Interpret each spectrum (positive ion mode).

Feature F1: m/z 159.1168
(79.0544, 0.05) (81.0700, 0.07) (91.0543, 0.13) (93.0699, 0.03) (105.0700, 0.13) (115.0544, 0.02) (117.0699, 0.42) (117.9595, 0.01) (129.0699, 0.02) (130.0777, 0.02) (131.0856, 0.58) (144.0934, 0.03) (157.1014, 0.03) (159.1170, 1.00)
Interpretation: Ion formula C12H15+; adduct and structure open. Retention 10.6 min.
Peak formulas, by exact mass: 79.0544 C6H7+ loss of C6H8; 81.0700 C6H9+ loss of C6H6; 91.0543 C7H7+ loss of C5H8; 93.0699 C7H9+ loss of C5H6; 105.0700 C8H9+ loss of C4H6; 117.0699 C9H9+ loss of C3H6; 131.0856 C10H11+ loss of C2H4; 159.1170 C12H15+ (precursor)

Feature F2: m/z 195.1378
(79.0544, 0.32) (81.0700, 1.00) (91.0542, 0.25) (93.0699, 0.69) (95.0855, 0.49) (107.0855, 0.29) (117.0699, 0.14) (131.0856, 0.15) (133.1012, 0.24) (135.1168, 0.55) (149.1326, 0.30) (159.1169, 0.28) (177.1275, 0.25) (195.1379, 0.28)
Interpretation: Ion formula C12H19O2+; adduct and structure open. Retention 10.3 min.
Peak formulas, by exact mass: 79.0544 C6H7+ loss of C6H12O2; 81.0700 C6H9+ loss of C6H10O2; 91.0542 C7H7+ loss of C5H12O2; 93.0699 C7H9+ loss of C5H10O2; 95.0855 C7H11+ loss of C5H8O2; 107.0855 C8H11+ loss of C4H8O2; 117.0699 C9H9+ loss of C3H10O2; 131.0856 C10H11+ loss of C2H8O2; 133.1012 C10H13+ loss of C2H6O2; 135.1168 C10H15+ loss of C2H4O2; 149.1326 C11H17+ loss of CH2O2; 159.1169 C12H15+ loss of 2 H2O; 177.1275 C12H17O+ loss of H2O; 195.1379 C12H19O2+ (precursor)

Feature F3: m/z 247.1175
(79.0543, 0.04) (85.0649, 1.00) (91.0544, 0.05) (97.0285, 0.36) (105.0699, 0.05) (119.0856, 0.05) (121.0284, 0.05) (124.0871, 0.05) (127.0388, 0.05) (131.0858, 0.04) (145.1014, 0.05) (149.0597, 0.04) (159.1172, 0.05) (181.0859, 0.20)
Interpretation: Ion formula C11H19O6+; adduct and structure open. Retention 10.7 min.
Peak formulas, by exact mass: 79.0543 C6H7+ loss of C5H12O6; 85.0649 C5H9O+ loss of C6H10O5; 91.0544 C7H7+ loss of C4H12O6; 97.0285 C5H5O2+ loss of C6H14O4; 105.0699 C8H9+ loss of C3H10O6; 119.0856 C9H11+ loss of C2H8O6; 121.0284 C7H5O2+ loss of C4H14O4; 127.0388 C6H7O3+ loss of C5H12O3; 131.0858 C10H11+ loss of CH8O6; 181.0859 C10H13O3+ loss of CH6O3

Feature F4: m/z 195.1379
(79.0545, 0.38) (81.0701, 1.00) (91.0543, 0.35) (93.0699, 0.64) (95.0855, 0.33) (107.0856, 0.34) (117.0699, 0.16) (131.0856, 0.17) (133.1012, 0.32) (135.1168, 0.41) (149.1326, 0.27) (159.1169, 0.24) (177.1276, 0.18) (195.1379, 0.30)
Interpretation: Ion formula C12H19O2+; adduct and structure open. May be an in-source fragment. Retention 10.9 min.
Peak formulas, by exact mass: 79.0545 C6H7+ loss of C6H12O2; 81.0701 C6H9+ loss of C6H10O2; 91.0543 C7H7+ loss of C5H12O2; 93.0699 C7H9+ loss of C5H10O2; 95.0855 C7H11+ loss of C5H8O2; 107.0856 C8H11+ loss of C4H8O2; 117.0699 C9H9+ loss of C3H10O2; 131.0856 C10H11+ loss of C2H8O2; 133.1012 C10H13+ loss of C2H6O2; 135.1168 C10H15+ loss of C2H4O2; 149.1326 C11H17+ loss of CH2O2; 159.1169 C12H15+ loss of 2 H2O; 177.1276 C12H17O+ loss of H2O; 195.1379 C12H19O2+ (precursor)

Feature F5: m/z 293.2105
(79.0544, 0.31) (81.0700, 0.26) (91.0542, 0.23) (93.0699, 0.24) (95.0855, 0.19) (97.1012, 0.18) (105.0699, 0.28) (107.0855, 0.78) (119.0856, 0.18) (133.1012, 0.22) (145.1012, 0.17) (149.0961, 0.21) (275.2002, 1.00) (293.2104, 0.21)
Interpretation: Ion formula C18H29O3+; adduct and structure open. Retention 10.7 min.
Peak formulas, by exact mass: 79.0544 C6H7+; 81.0700 C6H9+; 91.0542 C7H7+; 93.0699 C7H9+; 95.0855 C7H11+ loss of C11H18O3; 97.1012 C7H13+ loss of C11H16O3; 105.0699 C8H9+ loss of C10H20O3; 107.0855 C8H11+ loss of C10H18O3; 119.0856 C9H11+ loss of C9H18O3; 133.1012 C10H13+ loss of C8H16O3; 145.1012 C11H13+ loss of C7H16O3; 149.0961 C10H13O+ loss of C8H16O2; 275.2002 C18H27O2+ loss of H2O; 293.2104 C18H29O3+ (precursor)

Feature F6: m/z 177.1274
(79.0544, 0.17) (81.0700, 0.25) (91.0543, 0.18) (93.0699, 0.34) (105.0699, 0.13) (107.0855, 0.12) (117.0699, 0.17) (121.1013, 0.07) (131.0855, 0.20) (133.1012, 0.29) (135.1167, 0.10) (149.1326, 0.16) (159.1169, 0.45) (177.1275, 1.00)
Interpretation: Ion formula C12H17O+; adduct and structure open. Retention 10.6 min.
Peak formulas, by exact mass: 79.0544 C6H7+ loss of C6H10O; 81.0700 C6H9+ loss of C6H8O; 91.0543 C7H7+ loss of C5H10O; 93.0699 C7H9+ loss of C5H8O; 105.0699 C8H9+ loss of C4H8O; 107.0855 C8H11+ loss of C4H6O; 117.0699 C9H9+ loss of C3H8O; 121.1013 C9H13+ loss of C3H4O; 131.0855 C10H11+ loss of C2H6O; 133.1012 C10H13+ loss of C2H4O; 135.1167 C10H15+ loss of C2H2O; 149.1326 C11H17+ loss of CO; 159.1169 C12H15+ loss of H2O; 177.1275 C12H17O+ (precursor)

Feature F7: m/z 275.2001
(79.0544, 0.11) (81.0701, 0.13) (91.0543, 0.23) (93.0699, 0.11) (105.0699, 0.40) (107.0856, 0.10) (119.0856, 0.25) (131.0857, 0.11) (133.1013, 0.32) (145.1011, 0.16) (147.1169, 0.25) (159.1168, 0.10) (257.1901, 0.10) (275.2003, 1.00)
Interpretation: Ion formula C18H27O2+; adduct and structure open. Retention 10.9 min.
Peak formulas, by exact mass: 79.0544 C6H7+ loss of C12H20O2; 81.0701 C6H9+ loss of C12H18O2; 91.0543 C7H7+ loss of C11H20O2; 93.0699 C7H9+ loss of C11H18O2; 105.0699 C8H9+ loss of C10H18O2; 107.0856 C8H11+ loss of C10H16O2; 119.0856 C9H11+ loss of C9H16O2; 131.0857 C10H11+ loss of C8H16O2; 133.1013 C10H13+ loss of C8H14O2; 145.1011 C11H13+ loss of C7H14O2; 147.1169 C11H15+ loss of C7H12O2; 159.1168 C12H15+ loss of C6H12O2; 257.1901 C18H25O+ loss of H2O; 275.2003 C18H27O2+ (precursor)

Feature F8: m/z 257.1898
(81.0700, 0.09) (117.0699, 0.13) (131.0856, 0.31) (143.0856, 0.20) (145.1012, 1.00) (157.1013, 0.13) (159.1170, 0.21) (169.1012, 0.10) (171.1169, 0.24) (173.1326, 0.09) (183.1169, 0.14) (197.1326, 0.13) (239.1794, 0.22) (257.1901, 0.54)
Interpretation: Ion formula C18H25O+; adduct and structure open. Retention 10.9 min.
Peak formulas, by exact mass: 81.0700 C6H9+ loss of C12H16O; 117.0699 C9H9+ loss of C9H16O; 131.0856 C10H11+ loss of C8H14O; 143.0856 C11H11+ loss of C7H14O; 145.1012 C11H13+ loss of C7H12O; 157.1013 C12H13+ loss of C6H12O; 159.1170 C12H15+ loss of C6H10O; 169.1012 C13H13+ loss of C5H12O; 171.1169 C13H15+ loss of C5H10O; 173.1326 C13H17+ loss of C5H8O; 183.1169 C14H15+ loss of C4H10O; 197.1326 C15H17+ loss of C3H8O; 239.1794 C18H23+ loss of H2O; 257.1901 C18H25O+ (precursor)

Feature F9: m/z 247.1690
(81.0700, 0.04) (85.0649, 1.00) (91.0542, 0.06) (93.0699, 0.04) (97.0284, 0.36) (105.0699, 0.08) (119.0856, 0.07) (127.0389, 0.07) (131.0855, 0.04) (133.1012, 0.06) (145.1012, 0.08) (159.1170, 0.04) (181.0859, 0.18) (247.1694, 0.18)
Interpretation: Ion formula C16H23O2+; adduct and structure open. Retention 10.5 min.
Peak formulas, by exact mass: 81.0700 C6H9+ loss of C10H14O2; 85.0649 C5H9O+ loss of C11H14O; 91.0542 C7H7+ loss of C9H16O2; 93.0699 C7H9+ loss of C9H14O2; 97.0284 C5H5O2+ loss of C11H18; 105.0699 C8H9+ loss of C8H14O2; 119.0856 C9H11+ loss of C7H12O2; 131.0855 C10H11+ loss of C6H12O2; 133.1012 C10H13+ loss of C6H10O2; 145.1012 C11H13+ loss of C5H10O2; 247.1694 C16H23O2+ (precursor)

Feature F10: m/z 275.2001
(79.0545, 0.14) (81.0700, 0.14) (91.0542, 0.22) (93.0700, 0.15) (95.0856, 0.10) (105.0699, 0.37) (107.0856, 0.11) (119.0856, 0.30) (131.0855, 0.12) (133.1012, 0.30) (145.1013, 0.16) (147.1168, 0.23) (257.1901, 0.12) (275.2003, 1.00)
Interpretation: Ion formula C18H27O2+; adduct and structure open. Retention 10.6 min.
Peak formulas, by exact mass: 79.0545 C6H7+ loss of C12H20O2; 81.0700 C6H9+ loss of C12H18O2; 91.0542 C7H7+ loss of C11H20O2; 93.0700 C7H9+ loss of C11H18O2; 95.0856 C7H11+ loss of C11H16O2; 105.0699 C8H9+ loss of C10H18O2; 107.0856 C8H11+ loss of C10H16O2; 119.0856 C9H11+ loss of C9H16O2; 131.0855 C10H11+ loss of C8H16O2; 133.1012 C10H13+ loss of C8H14O2; 145.1013 C11H13+ loss of C7H14O2; 147.1168 C11H15+ loss of C7H12O2; 257.1901 C18H25O+ loss of H2O; 275.2003 C18H27O2+ (precursor)

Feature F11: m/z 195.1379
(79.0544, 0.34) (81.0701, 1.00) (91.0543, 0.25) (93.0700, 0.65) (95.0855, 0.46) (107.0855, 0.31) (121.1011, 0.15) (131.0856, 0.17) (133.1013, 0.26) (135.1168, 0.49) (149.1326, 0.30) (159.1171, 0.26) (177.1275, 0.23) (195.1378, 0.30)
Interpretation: Ion formula C12H19O2+; adduct and structure open. May be an in-source fragment. Retention 10.8 min.
Peak formulas, by exact mass: 79.0544 C6H7+ loss of C6H12O2; 81.0701 C6H9+ loss of C6H10O2; 91.0543 C7H7+ loss of C5H12O2; 93.0700 C7H9+ loss of C5H10O2; 95.0855 C7H11+ loss of C5H8O2; 107.0855 C8H11+ loss of C4H8O2; 121.1011 C9H13+ loss of C3H6O2; 131.0856 C10H11+ loss of C2H8O2; 133.1013 C10H13+ loss of C2H6O2; 135.1168 C10H15+ loss of C2H4O2; 149.1326 C11H17+ loss of CH2O2; 159.1171 C12H15+ loss of 2 H2O; 177.1275 C12H17O+ loss of H2O; 195.1378 C12H19O2+ (precursor)

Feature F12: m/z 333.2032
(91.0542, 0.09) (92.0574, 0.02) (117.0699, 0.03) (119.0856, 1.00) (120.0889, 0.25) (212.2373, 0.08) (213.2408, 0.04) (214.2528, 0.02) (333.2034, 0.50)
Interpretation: C18H30NaO4+; most likely C18H30O4 as [M+Na]+. No structure assigned. Retention 10.7 min.
Peak formulas, by exact mass: 91.0542 C7H7+; 119.0856 C9H11+; 333.2034 C18H30NaO4+ (precursor)

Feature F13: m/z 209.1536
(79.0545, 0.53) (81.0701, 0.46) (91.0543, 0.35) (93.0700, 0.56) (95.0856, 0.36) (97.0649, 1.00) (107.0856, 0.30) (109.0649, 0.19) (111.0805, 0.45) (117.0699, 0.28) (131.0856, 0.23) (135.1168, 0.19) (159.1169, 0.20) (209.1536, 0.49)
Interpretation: Ion formula C13H21O2+; adduct and structure open. Retention 10.6 min.
Peak formulas, by exact mass: 79.0545 C6H7+ loss of C7H14O2; 81.0701 C6H9+ loss of C7H12O2; 91.0543 C7H7+ loss of C6H14O2; 93.0700 C7H9+ loss of C6H12O2; 95.0856 C7H11+ loss of C6H10O2; 97.0649 C6H9O+ loss of C7H12O; 107.0856 C8H11+ loss of C5H10O2; 109.0649 C7H9O+ loss of C6H12O; 111.0805 C7H11O+ loss of C6H10O; 131.0856 C10H11+ loss of C3H10O2; 135.1168 C10H15+ loss of C3H6O2; 159.1169 C12H15+ loss of CH6O2; 209.1536 C13H21O2+ (precursor)

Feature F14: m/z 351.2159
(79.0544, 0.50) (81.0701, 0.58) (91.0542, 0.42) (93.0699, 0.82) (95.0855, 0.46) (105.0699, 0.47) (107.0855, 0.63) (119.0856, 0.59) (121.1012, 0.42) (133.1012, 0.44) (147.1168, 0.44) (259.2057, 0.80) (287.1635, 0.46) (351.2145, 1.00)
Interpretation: [M+H]+ of C20H30O5; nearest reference CC1C2=CC(=O)OC2(O)CC2C1C(O)CC1C(C)(CO)CCCC21C, or a close isomer. Alternative with the same formula: 4-acetyloxy-8-(3-oxo-2-pent-2-enylcyclopenten-1-yl)octanoic acid (CCC=CCC1=C(CCCCC(CCC(=O)O)OC(C)=O)CCC1=O). Retention 10.3 min.
Peak formulas, by exact mass: 79.0544 C6H7+; 81.0701 C6H9+; 91.0542 C7H7+; 93.0699 C7H9+; 95.0855 C7H11+; 105.0699 C8H9+; 107.0855 C8H11+; 119.0856 C9H11+; 121.1012 C9H13+; 133.1012 C10H13+; 147.1168 C11H15+; 351.2145 C20H31O5+ (precursor)

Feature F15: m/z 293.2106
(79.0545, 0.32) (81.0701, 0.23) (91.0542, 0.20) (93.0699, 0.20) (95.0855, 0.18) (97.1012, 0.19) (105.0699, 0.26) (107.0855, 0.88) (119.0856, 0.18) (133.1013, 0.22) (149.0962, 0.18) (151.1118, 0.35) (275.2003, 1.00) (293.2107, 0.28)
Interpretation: Ion formula C18H29O3+; adduct and structure open. Retention 10.9 min.
Peak formulas, by exact mass: 79.0545 C6H7+; 81.0701 C6H9+; 91.0542 C7H7+; 93.0699 C7H9+; 95.0855 C7H11+ loss of C11H18O3; 97.1012 C7H13+ loss of C11H16O3; 105.0699 C8H9+ loss of C10H20O3; 107.0855 C8H11+ loss of C10H18O3; 119.0856 C9H11+ loss of C9H18O3; 133.1013 C10H13+ loss of C8H16O3; 149.0962 C10H13O+ loss of C8H16O2; 151.1118 C10H15O+ loss of C8H14O2; 275.2003 C18H27O2+ loss of H2O; 293.2107 C18H29O3+ (precursor)

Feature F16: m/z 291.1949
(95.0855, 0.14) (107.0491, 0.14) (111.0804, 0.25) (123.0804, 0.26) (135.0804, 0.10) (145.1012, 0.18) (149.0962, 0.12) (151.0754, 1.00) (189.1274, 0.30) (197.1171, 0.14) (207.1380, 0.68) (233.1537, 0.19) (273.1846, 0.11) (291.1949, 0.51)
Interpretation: Ion formula C18H27O3+; adduct and structure open. Retention 10.4 min.
Peak formulas, by exact mass: 95.0855 C7H11+ loss of C11H16O3; 107.0491 C7H7O+ loss of C11H20O2; 111.0804 C7H11O+ loss of C11H16O2; 123.0804 C8H11O+ loss of C10H16O2; 135.0804 C9H11O+ loss of C9H16O2; 145.1012 C11H13+ loss of C7H14O3; 149.0962 C10H13O+ loss of C8H14O2; 151.0754 C9H11O2+ loss of C9H16O; 189.1274 C13H17O+ loss of C5H10O2; 197.1171 C11H17O3+ loss of C7H10; 207.1380 C13H19O2+ loss of C5H8O; 233.1537 C15H21O2+ loss of C3H6O; 273.1846 C18H25O2+ loss of H2O; 291.1949 C18H27O3+ (precursor)

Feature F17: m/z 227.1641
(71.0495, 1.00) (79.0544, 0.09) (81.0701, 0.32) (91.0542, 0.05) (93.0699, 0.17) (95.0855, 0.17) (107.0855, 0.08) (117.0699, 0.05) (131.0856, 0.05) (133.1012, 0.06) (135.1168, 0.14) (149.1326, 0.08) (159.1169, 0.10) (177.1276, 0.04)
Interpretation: Ion formula C13H23O3+; adduct and structure open. Retention 10.3 min.
Peak formulas, by exact mass: 71.0495 C4H7O+ loss of C9H16O2; 79.0544 C6H7+ loss of C7H16O3; 81.0701 C6H9+ loss of C7H14O3; 91.0542 C7H7+ loss of C6H16O3; 93.0699 C7H9+ loss of C6H14O3; 95.0855 C7H11+ loss of C6H12O3; 107.0855 C8H11+ loss of C5H12O3; 117.0699 C9H9+ loss of C4H14O3; 131.0856 C10H11+ loss of C3H12O3; 133.1012 C10H13+ loss of C3H10O3; 135.1168 C10H15+ loss of C3H8O3; 149.1326 C11H17+ loss of C2H6O3; 159.1169 C12H15+ loss of CH8O3

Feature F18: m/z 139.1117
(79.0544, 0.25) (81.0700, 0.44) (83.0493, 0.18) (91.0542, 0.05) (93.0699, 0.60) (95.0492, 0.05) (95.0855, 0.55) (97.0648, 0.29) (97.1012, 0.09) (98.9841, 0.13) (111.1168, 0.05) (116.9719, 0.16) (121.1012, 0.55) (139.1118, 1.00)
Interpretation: Ion formula C9H15O+; adduct and structure open. May be an in-source fragment. Retention 10.6 min.
Peak formulas, by exact mass: 79.0544 C6H7+ loss of C3H8O; 81.0700 C6H9+ loss of C3H6O; 83.0493 C5H7O+ loss of C4H8; 91.0542 C7H7+ loss of C2H8O; 93.0699 C7H9+ loss of C2H6O; 95.0492 C6H7O+ loss of C3H8; 95.0855 C7H11+ loss of C2H4O; 97.0648 C6H9O+ loss of C3H6; 97.1012 C7H13+ loss of C2H2O; 111.1168 C8H15+ loss of CO; 121.1012 C9H13+ loss of H2O; 139.1118 C9H15O+ (precursor)

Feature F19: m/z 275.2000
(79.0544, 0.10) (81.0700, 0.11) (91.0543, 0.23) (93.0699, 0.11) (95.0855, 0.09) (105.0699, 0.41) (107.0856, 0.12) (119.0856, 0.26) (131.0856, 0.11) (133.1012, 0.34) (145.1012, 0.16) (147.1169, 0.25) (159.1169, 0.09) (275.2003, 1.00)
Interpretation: Ion formula C18H27O2+; adduct and structure open. Retention 10.7 min.
Peak formulas, by exact mass: 79.0544 C6H7+ loss of C12H20O2; 81.0700 C6H9+ loss of C12H18O2; 91.0543 C7H7+ loss of C11H20O2; 93.0699 C7H9+ loss of C11H18O2; 95.0855 C7H11+ loss of C11H16O2; 105.0699 C8H9+ loss of C10H18O2; 107.0856 C8H11+ loss of C10H16O2; 119.0856 C9H11+ loss of C9H16O2; 131.0856 C10H11+ loss of C8H16O2; 133.1012 C10H13+ loss of C8H14O2; 145.1012 C11H13+ loss of C7H14O2; 147.1169 C11H15+ loss of C7H12O2; 159.1169 C12H15+ loss of C6H12O2; 275.2003 C18H27O2+ (precursor)

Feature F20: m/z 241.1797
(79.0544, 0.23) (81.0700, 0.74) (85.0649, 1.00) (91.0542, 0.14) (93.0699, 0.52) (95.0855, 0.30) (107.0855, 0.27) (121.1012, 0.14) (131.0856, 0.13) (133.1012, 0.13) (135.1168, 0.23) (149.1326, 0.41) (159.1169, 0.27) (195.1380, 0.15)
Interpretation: Ion formula C14H25O3+; adduct and structure open. Retention 10.7 min.
Peak formulas, by exact mass: 79.0544 C6H7+ loss of C8H18O3; 81.0700 C6H9+ loss of C8H16O3; 85.0649 C5H9O+ loss of C9H16O2; 91.0542 C7H7+ loss of C7H18O3; 93.0699 C7H9+ loss of C7H16O3; 95.0855 C7H11+ loss of C7H14O3; 107.0855 C8H11+ loss of C6H14O3; 121.1012 C9H13+ loss of C5H12O3; 131.0856 C10H11+ loss of C4H14O3; 135.1168 C10H15+ loss of C4H10O3; 149.1326 C11H17+ loss of C3H8O3; 159.1169 C12H15+ loss of C2H10O3; 195.1380 C12H19O2+ loss of C2H6O

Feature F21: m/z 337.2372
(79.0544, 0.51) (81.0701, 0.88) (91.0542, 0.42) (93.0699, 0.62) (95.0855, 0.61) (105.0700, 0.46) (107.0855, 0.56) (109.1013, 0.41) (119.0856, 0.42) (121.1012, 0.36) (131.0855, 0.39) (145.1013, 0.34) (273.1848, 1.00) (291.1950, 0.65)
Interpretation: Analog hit: FA 18:3;O2 | [M+H-H2O]+ | delta +44.0262 | +C2H4O. That gives C20H33O4+. The formula is firmer than the structure. Retention 10.7 min.
Peak formulas, by exact mass: 79.0544 C6H7+; 81.0701 C6H9+; 91.0542 C7H7+; 93.0699 C7H9+; 95.0855 C7H11+; 105.0700 C8H9+; 107.0855 C8H11+; 109.1013 C8H13+; 119.0856 C9H11+; 121.1012 C9H13+; 131.0855 C10H11+; 145.1013 C11H13+ loss of C9H20O4

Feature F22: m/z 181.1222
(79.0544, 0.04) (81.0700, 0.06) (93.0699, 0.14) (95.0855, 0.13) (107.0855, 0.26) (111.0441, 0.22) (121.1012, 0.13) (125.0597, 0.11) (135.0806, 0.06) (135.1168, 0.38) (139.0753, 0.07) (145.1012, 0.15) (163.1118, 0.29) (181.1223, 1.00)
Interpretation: Dihydroactinidiolide, C11H16O2, [M+H]+, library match (level 2). SMILES C12=CC(=O)OC1(C)CCCC2(C)C. Retention 10.5 min.
Peak formulas, by exact mass: 79.0544 C6H7+ loss of C5H10O2; 81.0700 C6H9+ loss of C5H8O2; 93.0699 C7H9+ loss of C4H8O2; 95.0855 C7H11+ loss of C4H6O2; 107.0855 C8H11+ loss of C3H6O2; 111.0441 C6H7O2+ loss of C5H10; 121.1012 C9H13+ loss of C2H4O2; 125.0597 C7H9O2+ loss of C4H8; 135.1168 C10H15+ loss of CH2O2; 139.0753 C8H11O2+ loss of C3H6; 145.1012 C11H13+ loss of 2 H2O; 163.1118 C11H15O+ loss of H2O; 181.1223 C11H17O2+ (precursor)

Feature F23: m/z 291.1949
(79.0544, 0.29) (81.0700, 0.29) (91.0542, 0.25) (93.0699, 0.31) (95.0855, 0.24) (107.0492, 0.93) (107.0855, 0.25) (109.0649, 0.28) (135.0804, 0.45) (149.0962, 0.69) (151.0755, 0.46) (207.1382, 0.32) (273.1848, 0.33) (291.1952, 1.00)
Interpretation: Level 3: related to the [M+H-H2O]+ ion of FA 18:4+1O, CCC=CCC1C(=O)C=CC1CCCCCCCC(=O)O, with +O (+15.9949 Da). Ion formula C18H27O3+. The scaffold is a hypothesis. Retention 10.7 min.
Peak formulas, by exact mass: 79.0544 C6H7+; 81.0700 C6H9+; 91.0542 C7H7+; 93.0699 C7H9+ loss of C11H18O3; 95.0855 C7H11+ loss of C11H16O3; 107.0492 C7H7O+ loss of C11H20O2; 107.0855 C8H11+ loss of C10H16O3; 109.0649 C7H9O+ loss of C11H18O2; 135.0804 C9H11O+ loss of C9H16O2; 149.0962 C10H13O+ loss of C8H14O2; 151.0755 C9H11O2+ loss of C9H16O; 207.1382 C13H19O2+ loss of C5H8O; 273.1848 C18H25O2+ loss of H2O; 291.1952 C18H27O3+ (precursor)

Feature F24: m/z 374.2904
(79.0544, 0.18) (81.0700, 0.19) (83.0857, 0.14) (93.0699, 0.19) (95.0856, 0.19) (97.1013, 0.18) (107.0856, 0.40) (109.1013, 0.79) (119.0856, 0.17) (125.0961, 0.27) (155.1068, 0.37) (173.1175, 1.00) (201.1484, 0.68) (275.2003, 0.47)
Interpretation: C20H40NO5+; most likely C20H36O5 as [M+NH4]+. No structure assigned. Retention 10.9 min.
Peak formulas, by exact mass: 79.0544 C6H7+; 81.0700 C6H9+; 83.0857 C6H11+; 93.0699 C7H9+; 95.0856 C7H11+; 97.1013 C7H13+; 107.0856 C8H11+; 109.1013 C8H13+; 119.0856 C9H11+; 125.0961 C8H13O+; 155.1068 C9H15O2+; 173.1175 C9H17O3+; 201.1484 C11H21O3+ loss of C9H19NO2; 275.2003 C18H27O2+ loss of C2H13NO3

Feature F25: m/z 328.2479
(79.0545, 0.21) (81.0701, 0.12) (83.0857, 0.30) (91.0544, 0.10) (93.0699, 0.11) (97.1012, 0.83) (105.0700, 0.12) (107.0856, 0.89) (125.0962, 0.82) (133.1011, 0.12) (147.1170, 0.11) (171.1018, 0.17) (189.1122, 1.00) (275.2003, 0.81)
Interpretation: Ion formula C18H34NO4+; adduct and structure open. Retention 10.8 min.
Peak formulas, by exact mass: 79.0545 C6H7+; 81.0701 C6H9+; 83.0857 C6H11+; 91.0544 C7H7+; 93.0699 C7H9+; 97.1012 C7H13+; 105.0700 C8H9+; 107.0856 C8H11+; 125.0962 C8H13O+; 133.1011 C10H13+ loss of C8H21NO4; 147.1170 C11H15+ loss of C7H19NO4; 171.1018 C9H15O3+ loss of C9H19NO; 189.1122 C9H17O4+ loss of C9H17N; 275.2003 C18H27O2+ loss of 2 H2O + NH3

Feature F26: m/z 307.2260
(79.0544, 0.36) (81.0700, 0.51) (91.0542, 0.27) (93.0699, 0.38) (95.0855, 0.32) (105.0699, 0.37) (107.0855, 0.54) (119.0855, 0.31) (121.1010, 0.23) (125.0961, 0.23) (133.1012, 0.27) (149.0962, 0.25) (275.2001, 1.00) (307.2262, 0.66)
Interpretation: Ion formula C19H31O3+; adduct and structure open. Retention 10.5 min.
Peak formulas, by exact mass: 79.0544 C6H7+; 81.0700 C6H9+; 91.0542 C7H7+; 93.0699 C7H9+; 95.0855 C7H11+; 105.0699 C8H9+; 107.0855 C8H11+; 119.0855 C9H11+ loss of C10H20O3; 121.1010 C9H13+ loss of C10H18O3; 125.0961 C8H13O+ loss of C11H18O2; 133.1012 C10H13+ loss of C9H18O3; 149.0962 C10H13O+ loss of C9H18O2; 275.2001 C18H27O2+ loss of CH4O; 307.2262 C19H31O3+ (precursor)

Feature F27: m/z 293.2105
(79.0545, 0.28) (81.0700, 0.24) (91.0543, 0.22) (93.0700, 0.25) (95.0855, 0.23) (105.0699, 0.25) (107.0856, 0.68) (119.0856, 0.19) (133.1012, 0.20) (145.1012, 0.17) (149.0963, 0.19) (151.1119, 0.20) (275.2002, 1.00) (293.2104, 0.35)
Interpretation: Ion formula C18H29O3+; adduct and structure open. Retention 10.4 min.
Peak formulas, by exact mass: 79.0545 C6H7+; 81.0700 C6H9+; 91.0543 C7H7+; 93.0700 C7H9+; 95.0855 C7H11+ loss of C11H18O3; 105.0699 C8H9+ loss of C10H20O3; 107.0856 C8H11+ loss of C10H18O3; 119.0856 C9H11+ loss of C9H18O3; 133.1012 C10H13+ loss of C8H16O3; 145.1012 C11H13+ loss of C7H16O3; 149.0963 C10H13O+ loss of C8H16O2; 151.1119 C10H15O+ loss of C8H14O2; 275.2002 C18H27O2+ loss of H2O; 293.2104 C18H29O3+ (precursor)

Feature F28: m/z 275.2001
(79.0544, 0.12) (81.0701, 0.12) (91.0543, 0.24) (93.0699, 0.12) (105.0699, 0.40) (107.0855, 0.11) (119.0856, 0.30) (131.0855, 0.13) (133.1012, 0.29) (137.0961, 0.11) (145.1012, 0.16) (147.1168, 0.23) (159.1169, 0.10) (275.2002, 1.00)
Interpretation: Ion formula C18H27O2+; adduct and structure open. Retention 10.4 min.
Peak formulas, by exact mass: 79.0544 C6H7+ loss of C12H20O2; 81.0701 C6H9+ loss of C12H18O2; 91.0543 C7H7+ loss of C11H20O2; 93.0699 C7H9+ loss of C11H18O2; 105.0699 C8H9+ loss of C10H18O2; 107.0855 C8H11+ loss of C10H16O2; 119.0856 C9H11+ loss of C9H16O2; 131.0855 C10H11+ loss of C8H16O2; 133.1012 C10H13+ loss of C8H14O2; 137.0961 C9H13O+ loss of C9H14O; 145.1012 C11H13+ loss of C7H14O2; 147.1168 C11H15+ loss of C7H12O2; 159.1169 C12H15+ loss of C6H12O2; 275.2002 C18H27O2+ (precursor)

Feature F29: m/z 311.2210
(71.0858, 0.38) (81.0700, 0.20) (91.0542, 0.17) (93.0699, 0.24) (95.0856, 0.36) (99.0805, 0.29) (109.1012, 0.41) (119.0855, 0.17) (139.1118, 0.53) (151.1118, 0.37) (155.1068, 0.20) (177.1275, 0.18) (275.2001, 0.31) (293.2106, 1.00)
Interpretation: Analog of FA 18:2;O; mass difference +13.9793, +O -H2. Ion C18H31O4+, neutral C18H30O4. The formula is firmer than the structure. Retention 10.3 min.
Peak formulas, by exact mass: 71.0858 C5H11+; 81.0700 C6H9+; 91.0542 C7H7+; 93.0699 C7H9+; 95.0856 C7H11+; 99.0805 C6H11O+; 109.1012 C8H13+; 119.0855 C9H11+ loss of C9H20O4; 151.1118 C10H15O+ loss of C8H16O3; 177.1275 C12H17O+ loss of C6H14O3; 275.2001 C18H27O2+ loss of 2 H2O; 293.2106 C18H29O3+ loss of H2O

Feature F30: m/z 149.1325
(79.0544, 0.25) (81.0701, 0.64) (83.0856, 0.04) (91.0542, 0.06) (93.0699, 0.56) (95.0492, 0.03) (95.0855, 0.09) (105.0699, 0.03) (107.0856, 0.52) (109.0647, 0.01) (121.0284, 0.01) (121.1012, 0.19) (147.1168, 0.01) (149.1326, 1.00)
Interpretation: Ion formula C11H17+; adduct and structure open. Retention 10.6 min.
Peak formulas, by exact mass: 79.0544 C6H7+ loss of C5H10; 81.0701 C6H9+ loss of C5H8; 83.0856 C6H11+ loss of C5H6; 91.0542 C7H7+ loss of C4H10; 93.0699 C7H9+ loss of C4H8; 95.0855 C7H11+ loss of C4H6; 105.0699 C8H9+ loss of C3H8; 107.0856 C8H11+ loss of C3H6; 121.1012 C9H13+ loss of C2H4; 149.1326 C11H17+ (precursor)

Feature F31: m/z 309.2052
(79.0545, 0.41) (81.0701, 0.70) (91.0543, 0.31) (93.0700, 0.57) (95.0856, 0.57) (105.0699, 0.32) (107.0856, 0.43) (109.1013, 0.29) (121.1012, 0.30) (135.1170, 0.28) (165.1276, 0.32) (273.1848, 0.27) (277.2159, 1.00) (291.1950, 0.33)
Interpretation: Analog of FA 18:3;O; mass difference +13.9793, +O -H2. Ion C18H29O4+, neutral C18H28O4. Likely change: CH2 oxidized to a carbonyl. The link is tentative. Retention 10.8 min.
Peak formulas, by exact mass: 79.0545 C6H7+; 81.0701 C6H9+; 91.0543 C7H7+; 93.0700 C7H9+; 95.0856 C7H11+; 105.0699 C8H9+; 107.0856 C8H11+; 109.1013 C8H13+; 121.1012 C9H13+ loss of C9H16O4; 135.1170 C10H15+ loss of C8H14O4; 165.1276 C11H17O+ loss of C7H12O3; 291.1950 C18H27O3+ loss of H2O

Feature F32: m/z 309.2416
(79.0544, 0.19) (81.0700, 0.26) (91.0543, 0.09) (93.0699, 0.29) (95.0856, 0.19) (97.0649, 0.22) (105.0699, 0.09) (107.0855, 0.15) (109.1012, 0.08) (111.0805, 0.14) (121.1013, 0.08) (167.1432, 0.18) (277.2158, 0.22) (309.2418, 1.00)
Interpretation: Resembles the [M+H]+ spectrum of FA 18:2 (m/z 281.2475); the precursor differs by +CO. So [M+H]+ of C19H32O3. Treat the relationship as a lead only. Retention 10.6 min.
Peak formulas, by exact mass: 79.0544 C6H7+; 81.0700 C6H9+; 91.0543 C7H7+; 93.0699 C7H9+; 95.0856 C7H11+; 97.0649 C6H9O+; 105.0699 C8H9+; 107.0855 C8H11+; 109.1012 C8H13+; 111.0805 C7H11O+ loss of C12H22O2; 121.1013 C9H13+ loss of C10H20O3; 309.2418 C19H33O3+ (precursor)

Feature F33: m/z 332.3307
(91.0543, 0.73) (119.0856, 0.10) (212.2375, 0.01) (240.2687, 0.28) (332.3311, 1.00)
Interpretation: Benzyl-dimethyl-tetradecylammonium, CCCCCCCCCCCCCC[N+](C)(C)Cc1ccccc1 or a close isomer (C23H42N, [M]+). Retention 10.9 min.
Possible structures for C23H42N [M]+ (probability): 98% Benzyl-dimethyl-tetradecylammonium, CCCCCCCCCCCCCC[N+](C)(C)Cc1ccccc1; 2% not listed
Peak formulas, by exact mass: 91.0543 C7H7+; 119.0856 C9H11+; 240.2687 C16H34N+ loss of C7H8; 332.3311 C23H42N+ (precursor)

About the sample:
Organism or sample type: Solanum lycopersicum
Instrument: Q Exactive
Study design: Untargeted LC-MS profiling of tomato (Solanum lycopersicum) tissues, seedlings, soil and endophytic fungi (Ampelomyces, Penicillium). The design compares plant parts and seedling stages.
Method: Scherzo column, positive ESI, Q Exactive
Time: 48h
Extract: methanol-water (1:1)
Material: Seedling
Study: Tomato Endophyte Positive Mode
